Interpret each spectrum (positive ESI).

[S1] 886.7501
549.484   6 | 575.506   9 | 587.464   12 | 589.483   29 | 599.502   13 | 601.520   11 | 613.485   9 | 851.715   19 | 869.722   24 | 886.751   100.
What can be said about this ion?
Best ion formula, uncertain: C55H100NO7+. Elutes at 9.1 min.
Annotated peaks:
  886.751 C55H100NO7+ precursor
  869.722 C55H97O7+
  601.520 C39H69O4+
  599.502 C39H67O4+
  589.483 C37H65O5+
  587.464 C37H63O5+
  549.484 C35H65O4+

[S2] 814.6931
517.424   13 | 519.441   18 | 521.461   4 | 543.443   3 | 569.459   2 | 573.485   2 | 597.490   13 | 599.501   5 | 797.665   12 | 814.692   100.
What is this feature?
Lipid: TG 48:5 (C51H88O6, [M+NH4]+). Only the total of carbons and double bonds is known. Elutes at 9.5 min.
Annotated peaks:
  814.692 C51H92NO6+ precursor
  797.665 C51H89O6+
  599.501 C39H67O4+
  573.485 C37H65O4+
  519.441 C33H59O4+
  517.424 C33H57O4+

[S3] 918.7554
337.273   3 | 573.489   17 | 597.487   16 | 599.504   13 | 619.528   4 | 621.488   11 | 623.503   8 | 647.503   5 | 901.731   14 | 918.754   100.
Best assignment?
The ion is C59H100NO6+. Class: Glycerolipids. Elutes at 9.8 min.
Annotated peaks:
  918.754 C59H100NO6+ precursor
  647.503 C43H67O4+
  623.503 C41H67O4+
  621.488 C41H65O4+
  619.528 C39H71O5+
  597.487 C39H65O4+
  337.273 C21H37O3+

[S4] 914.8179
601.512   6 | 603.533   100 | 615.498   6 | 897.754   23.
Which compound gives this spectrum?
Ion C58H108NO6+, likely [M+NH4]+ of C58H104O6; structure open. Class: Glycerolipids. Elutes at 10.0 min.
Annotated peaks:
  615.498 C39H67O5+
  603.533 C39H71O4+

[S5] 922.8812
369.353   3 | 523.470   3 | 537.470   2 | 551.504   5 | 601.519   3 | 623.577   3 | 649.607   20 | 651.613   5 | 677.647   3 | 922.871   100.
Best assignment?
Precursor ion composition C58H116NO6+; no structure assigned. Elutes at 11.4 min.
Annotated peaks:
  922.871 C58H116NO6+ precursor
  551.504 C35H67O4+
  523.470 C33H63O4+

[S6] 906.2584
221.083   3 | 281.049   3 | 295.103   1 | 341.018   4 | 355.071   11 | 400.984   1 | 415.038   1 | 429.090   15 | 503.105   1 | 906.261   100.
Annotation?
Unknown. Elutes at 9.3 min.

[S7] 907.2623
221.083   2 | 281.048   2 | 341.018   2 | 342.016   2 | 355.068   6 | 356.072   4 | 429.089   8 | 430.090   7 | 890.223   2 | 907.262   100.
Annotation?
Unassigned. Elutes at 9.3 min.

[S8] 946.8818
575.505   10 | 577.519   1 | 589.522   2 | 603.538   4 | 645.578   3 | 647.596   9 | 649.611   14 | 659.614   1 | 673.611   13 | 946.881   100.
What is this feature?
Level 3: TG 57:2 | C60H112O6 | [M+NH4]+. Only the total of carbons and double bonds is known. Elutes at 11.2 min.
Annotated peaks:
  946.881 C60H116NO6+ precursor
  673.611 C44H81O4+
  659.614 C40H83O6+
  649.611 C42H81O4+
  647.596 C42H79O4+
  645.578 C42H77O4+
  577.519 C37H69O4+
  575.505 C37H67O4+

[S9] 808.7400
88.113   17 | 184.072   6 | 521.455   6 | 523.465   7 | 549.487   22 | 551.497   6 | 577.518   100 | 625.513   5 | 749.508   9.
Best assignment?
The ion is C50H98NO6+. Class: Glycerolipids. Elutes at 9.5 min.
Annotated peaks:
  577.518 C37H69O4+
  549.487 C35H65O4+
  521.455 C33H61O4+

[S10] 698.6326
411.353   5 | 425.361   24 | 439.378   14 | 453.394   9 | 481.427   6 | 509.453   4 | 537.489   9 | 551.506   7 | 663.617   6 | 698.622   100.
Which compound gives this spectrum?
The ion is C42H84NO6+. Class: Glycerolipids. Elutes at 9.3 min.
Annotated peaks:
  698.622 C42H84NO6+ precursor
  537.489 C34H65O4+
  509.453 C32H61O4+
  453.394 C28H53O4+
  439.378 C27H51O4+
  425.361 C26H49O4+

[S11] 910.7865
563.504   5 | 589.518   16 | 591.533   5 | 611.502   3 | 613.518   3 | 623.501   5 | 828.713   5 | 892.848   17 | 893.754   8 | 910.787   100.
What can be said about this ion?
Lipid: TG 55:6 (C58H100O6, [M+NH4]+). Elutes at 10.3 min.
Annotated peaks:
  910.787 C58H104NO6+ precursor
  893.754 C58H101O6+
  623.501 C41H67O4+
  613.518 C40H69O4+
  611.502 C40H67O4+
  591.533 C38H71O4+
  589.518 C38H69O4+
  563.504 C36H67O4+

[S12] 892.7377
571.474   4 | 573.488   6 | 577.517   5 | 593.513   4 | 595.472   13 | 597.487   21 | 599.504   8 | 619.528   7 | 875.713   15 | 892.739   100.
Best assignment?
The ion is C57H98NO6+. Class: Glycerolipids. Elutes at 9.7 min.
Annotated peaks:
  892.739 C57H98NO6+ precursor
  875.713 C57H95O6+
  619.528 C39H71O5+
  597.487 C39H65O4+
  595.472 C39H63O4+
  593.513 C37H69O5+
  577.517 C37H69O4+
  573.488 C37H65O4+

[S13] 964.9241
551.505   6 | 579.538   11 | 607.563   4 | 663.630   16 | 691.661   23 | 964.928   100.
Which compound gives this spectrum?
Lipid: TG 58:0 (C61H118O6, [M+NH4]+). Elutes at 11.8 min.
Annotated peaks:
  964.928 C61H122NO6+ precursor
  691.661 C45H87O4+
  663.630 C43H83O4+
  607.563 C39H75O4+

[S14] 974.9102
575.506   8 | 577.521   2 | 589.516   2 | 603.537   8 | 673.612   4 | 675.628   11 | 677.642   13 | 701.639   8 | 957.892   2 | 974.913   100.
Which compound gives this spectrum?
[M+NH4]+ of TG 59:2, C62H116O6 (rule-based lipid annotation). Elutes at 11.4 min.
Annotated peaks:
  974.913 C62H120NO6+ precursor
  701.639 C46H85O4+
  677.642 C44H85O4+
  675.628 C44H83O4+
  673.612 C44H81O4+
  589.516 C38H69O4+

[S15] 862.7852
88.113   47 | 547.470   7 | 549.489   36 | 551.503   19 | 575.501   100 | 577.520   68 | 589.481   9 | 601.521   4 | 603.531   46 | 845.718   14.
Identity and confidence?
The ion is C54H104NO6+. Class: Glycerolipids. Elutes at 9.8 min.
Annotated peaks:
  603.531 C39H71O4+
  577.520 C37H69O4+
  575.501 C37H67O4+
  551.503 C35H67O4+
  549.489 C35H65O4+
  547.470 C35H63O4+

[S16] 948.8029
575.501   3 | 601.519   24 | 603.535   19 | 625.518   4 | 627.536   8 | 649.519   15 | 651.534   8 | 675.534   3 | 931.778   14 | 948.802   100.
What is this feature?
The ion is C61H106NO6+. Class: Glycerolipids. Elutes at 10.2 min.
Annotated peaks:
  948.802 C61H106NO6+ precursor
  675.534 C45H71O4+
  651.534 C43H71O4+
  649.519 C43H69O4+
  625.518 C41H69O4+
  603.535 C39H71O4+
  601.519 C39H69O4+
  575.501 C37H67O4+

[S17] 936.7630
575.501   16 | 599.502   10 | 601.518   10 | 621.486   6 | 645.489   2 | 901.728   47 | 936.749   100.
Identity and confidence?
The ion is C57H103NNaO7+. Another ion of the same compound would help confirm this. Elutes at 9.0 min.
Annotated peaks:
  936.749 C57H103NNaO7+ precursor
  621.486 C39H66NaO4+

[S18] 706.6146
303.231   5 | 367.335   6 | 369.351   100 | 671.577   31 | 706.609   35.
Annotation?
Lipid CE 20:4;O (C47H76O3, [M+NH4]+); chains and positions are not fixed. Elutes at 9.2 min.
Annotated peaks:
  706.609 C47H80NO3+ precursor
  671.577 C47H75O2+
  369.351 C27H45+
  367.335 C27H43+
  303.231 C20H31O2+

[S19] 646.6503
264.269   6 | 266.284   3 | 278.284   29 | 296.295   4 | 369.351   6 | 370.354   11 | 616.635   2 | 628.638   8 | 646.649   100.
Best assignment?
The ion is C43H84NO2+. Class: Sphingolipids. Elutes at 9.0 min.
Annotated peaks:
  646.649 C43H84NO2+ precursor
  628.638 C43H82NO+
  616.635 C42H82NO+
  296.295 C19H38NO+
  278.284 C19H36N+
  266.284 C18H36N+
  264.269 C18H34N+

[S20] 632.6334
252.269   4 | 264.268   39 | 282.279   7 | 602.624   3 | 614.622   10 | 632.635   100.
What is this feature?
The ion is C42H82NO2+. Class: Sphingolipids. Elutes at 8.9 min.
Annotated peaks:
  632.635 C42H82NO2+ precursor
  614.622 C42H80NO+
  602.624 C41H80NO+
  282.279 C18H36NO+
  264.268 C18H34N+
  252.269 C17H34N+

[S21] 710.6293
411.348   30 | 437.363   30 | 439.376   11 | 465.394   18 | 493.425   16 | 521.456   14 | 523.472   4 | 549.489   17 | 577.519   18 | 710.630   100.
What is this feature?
[M+NH4]+ of TG 40:1, C43H80O6 (rule-based lipid annotation). Elutes at 9.2 min.
Annotated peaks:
  710.630 C43H84NO6+ precursor
  577.519 C37H69O4+
  549.489 C35H65O4+
  523.472 C33H63O4+
  521.456 C33H61O4+
  493.425 C31H57O4+
  465.394 C29H53O4+
  439.376 C27H51O4+
  437.363 C27H49O4+
  411.348 C25H47O4+

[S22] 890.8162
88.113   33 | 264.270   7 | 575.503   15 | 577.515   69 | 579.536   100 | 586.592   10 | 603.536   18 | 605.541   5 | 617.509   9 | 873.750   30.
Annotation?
The ion is C56H108NO6+. Class: Glycerolipids. Elutes at 10.1 min.
Annotated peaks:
  586.592 C40H76NO+
  579.536 C37H71O4+
  577.515 C37H69O4+
  575.503 C37H67O4+

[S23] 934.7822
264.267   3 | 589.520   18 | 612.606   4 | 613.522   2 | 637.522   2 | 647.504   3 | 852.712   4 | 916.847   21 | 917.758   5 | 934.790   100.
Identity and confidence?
Level 4: C60H104NO6+. Elutes at 10.2 min.
Annotated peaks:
  934.790 C60H104NO6+ precursor
  917.758 C60H101O6+
  647.504 C43H67O4+
  613.522 C43H67NO+•
  612.606 C42H78NO+
  264.267 C18H34N+

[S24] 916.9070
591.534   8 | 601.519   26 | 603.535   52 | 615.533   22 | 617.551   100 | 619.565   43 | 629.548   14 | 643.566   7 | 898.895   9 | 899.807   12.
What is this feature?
Unknown. Elutes at 10.7 min.

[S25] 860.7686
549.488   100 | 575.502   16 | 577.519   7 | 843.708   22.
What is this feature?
Ion C54H102NO6+, likely [M+NH4]+ of C54H98O6; structure open. Class: Glycerolipids. Elutes at 9.6 min.
Annotated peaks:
  577.519 C37H69O4+
  575.502 C37H67O4+
  549.488 C35H65O4+

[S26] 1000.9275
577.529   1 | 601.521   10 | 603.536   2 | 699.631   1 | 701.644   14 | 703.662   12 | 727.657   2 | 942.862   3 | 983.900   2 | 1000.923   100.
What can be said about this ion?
[M+NH4]+ of TG 61:3, C64H118O6 (rule-based lipid annotation). Elutes at 11.5 min.
Annotated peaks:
  1000.923 C64H122NO6+ precursor
  983.900 C64H119O6+
  942.862 C61H114O6+•
  727.657 C48H87O4+
  701.644 C46H85O4+
  603.536 C39H71O4+
  601.521 C39H69O4+

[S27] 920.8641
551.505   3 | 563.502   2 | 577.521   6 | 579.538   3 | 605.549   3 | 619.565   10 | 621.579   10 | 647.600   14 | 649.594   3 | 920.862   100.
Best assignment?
Lipid: TG 55:1 (C58H110O6, [M+NH4]+). Elutes at 11.2 min.
Annotated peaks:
  920.862 C58H114NO6+ precursor
  621.579 C40H77O4+
  619.565 C40H75O4+
  605.549 C39H73O4+
  563.502 C36H67O4+
  551.505 C35H67O4+

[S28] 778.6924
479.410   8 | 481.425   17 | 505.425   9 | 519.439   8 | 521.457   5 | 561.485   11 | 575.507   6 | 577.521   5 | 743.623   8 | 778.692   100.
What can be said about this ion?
Level 3: TG 45:2 | C48H88O6 | [M+NH4]+. Elutes at 9.7 min.
Annotated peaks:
  778.692 C48H92NO6+ precursor
  561.485 C36H65O4+
  521.457 C33H61O4+
  519.439 C33H59O4+
  505.425 C32H57O4+
  481.425 C30H57O4+
  479.410 C30H55O4+

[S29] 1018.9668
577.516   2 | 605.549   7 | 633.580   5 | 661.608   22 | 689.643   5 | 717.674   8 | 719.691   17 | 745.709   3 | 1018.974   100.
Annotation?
Best ion formula, uncertain: C65H128NO6+. Elutes at 12.1 min.
Annotated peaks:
  1018.974 C65H128NO6+ precursor
  719.691 C47H91O4+
  717.674 C47H89O4+
  689.643 C45H85O4+
  661.608 C43H81O4+
  633.580 C41H77O4+
  605.549 C39H73O4+
  577.516 C37H69O4+

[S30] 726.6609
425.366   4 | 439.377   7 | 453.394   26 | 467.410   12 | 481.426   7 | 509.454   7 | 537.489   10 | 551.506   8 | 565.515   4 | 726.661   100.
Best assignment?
[M+NH4]+ of TG 41:0, C44H84O6 (rule-based lipid annotation). Elutes at 9.6 min.
Annotated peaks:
  726.661 C44H88NO6+ precursor
  565.515 C36H69O4+
  509.454 C32H61O4+
  481.426 C30H57O4+
  467.410 C29H55O4+
  453.394 C28H53O4+
  439.377 C27H51O4+

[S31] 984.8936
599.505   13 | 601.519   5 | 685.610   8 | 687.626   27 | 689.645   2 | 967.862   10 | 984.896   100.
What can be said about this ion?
triacylglycerol; TG 60:4; C63H114O6; [M+NH4]+. Elutes at 11.1 min.
Annotated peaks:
  984.896 C63H118NO6+ precursor
  967.862 C63H115O6+
  689.645 C45H85O4+
  687.626 C45H83O4+
  685.610 C45H81O4+
  601.519 C39H69O4+
  599.505 C39H67O4+

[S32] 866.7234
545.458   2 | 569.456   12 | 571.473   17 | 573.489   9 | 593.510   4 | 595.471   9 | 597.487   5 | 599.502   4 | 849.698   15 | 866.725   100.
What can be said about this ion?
The ion is C55H96NO6+. Class: Glycerolipids. Elutes at 9.6 min.
Annotated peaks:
  866.725 C55H96NO6+ precursor
  849.698 C55H93O6+
  599.502 C39H67O4+
  597.487 C39H65O4+
  595.471 C39H63O4+
  593.510 C37H69O5+
  571.473 C37H63O4+
  569.456 C37H61O4+
  545.458 C38H59NO+•

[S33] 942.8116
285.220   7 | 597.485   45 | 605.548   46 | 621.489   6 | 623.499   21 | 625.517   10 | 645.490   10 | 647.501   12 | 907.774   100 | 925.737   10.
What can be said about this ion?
The ion is C57H109NNaO7+. Another ion of the same compound would help confirm this. Elutes at 9.7 min.
Annotated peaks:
  645.490 C37H68NNaO6+•
  625.517 C39H70NaO4+
  597.485 C37H66NaO4+
  285.220 C20H29O+

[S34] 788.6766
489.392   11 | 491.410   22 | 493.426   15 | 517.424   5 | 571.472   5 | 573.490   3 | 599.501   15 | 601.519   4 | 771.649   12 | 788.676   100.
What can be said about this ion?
Lipid: TG 46:4 (C49H86O6, [M+NH4]+). Elutes at 9.4 min.
Annotated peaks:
  788.676 C49H90NO6+ precursor
  771.649 C49H87O6+
  601.519 C39H69O4+
  599.501 C39H67O4+
  571.472 C37H63O4+
  517.424 C33H57O4+
  493.426 C31H57O4+
  491.410 C31H55O4+
  489.392 C31H53O4+

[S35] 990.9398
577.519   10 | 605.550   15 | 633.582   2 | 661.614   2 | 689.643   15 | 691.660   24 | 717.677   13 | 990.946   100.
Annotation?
Lipid: TG 60:1 (C63H120O6, [M+NH4]+). Elutes at 11.8 min.
Annotated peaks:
  990.946 C63H124NO6+ precursor
  717.677 C47H89O4+
  691.660 C45H87O4+
  689.643 C45H85O4+
  661.614 C43H81O4+
  633.582 C41H77O4+
  605.550 C39H73O4+
  577.519 C37H69O4+

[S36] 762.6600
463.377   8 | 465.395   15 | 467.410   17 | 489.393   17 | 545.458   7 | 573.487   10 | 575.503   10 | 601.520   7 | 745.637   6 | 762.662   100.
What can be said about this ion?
[M+NH4]+ of TG 44:3, C47H84O6 (rule-based lipid annotation). Elutes at 9.3 min.
Annotated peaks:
  762.662 C47H88NO6+ precursor
  601.520 C39H69O4+
  575.503 C37H67O4+
  573.487 C37H65O4+
  489.393 C31H53O4+
  467.410 C29H55O4+
  465.395 C29H53O4+
  463.377 C29H51O4+

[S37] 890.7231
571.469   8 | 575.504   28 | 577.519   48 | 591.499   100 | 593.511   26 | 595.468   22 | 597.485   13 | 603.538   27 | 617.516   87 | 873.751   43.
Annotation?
The ion is C57H96NO6+. Class: Glycerolipids. Elutes at 9.5 min.
Annotated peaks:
  603.538 C42H69NO+•
  597.485 C39H65O4+
  595.468 C39H63O4+
  593.511 C37H69O5+
  577.519 C37H69O4+
  571.469 C37H63O4+

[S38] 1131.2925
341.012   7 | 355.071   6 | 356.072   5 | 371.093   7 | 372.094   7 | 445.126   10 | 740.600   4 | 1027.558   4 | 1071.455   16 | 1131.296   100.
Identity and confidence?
No annotation. Elutes at 9.0 min.

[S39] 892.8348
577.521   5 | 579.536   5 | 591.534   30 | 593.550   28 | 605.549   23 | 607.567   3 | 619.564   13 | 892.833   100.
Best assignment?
triacylglycerol; TG 53:1; C56H106O6; [M+NH4]+. Sum composition; the individual chains are not resolved. Elutes at 10.9 min.
Annotated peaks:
  892.833 C56H110NO6+ precursor
  619.564 C40H75O4+
  607.567 C39H75O4+
  605.549 C39H73O4+
  593.550 C38H73O4+
  591.534 C38H71O4+
  579.536 C37H71O4+
  577.521 C37H69O4+

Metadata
Sample: run type: pooled QC; method: reversed-phase LC-MS QTOF positive mode
Data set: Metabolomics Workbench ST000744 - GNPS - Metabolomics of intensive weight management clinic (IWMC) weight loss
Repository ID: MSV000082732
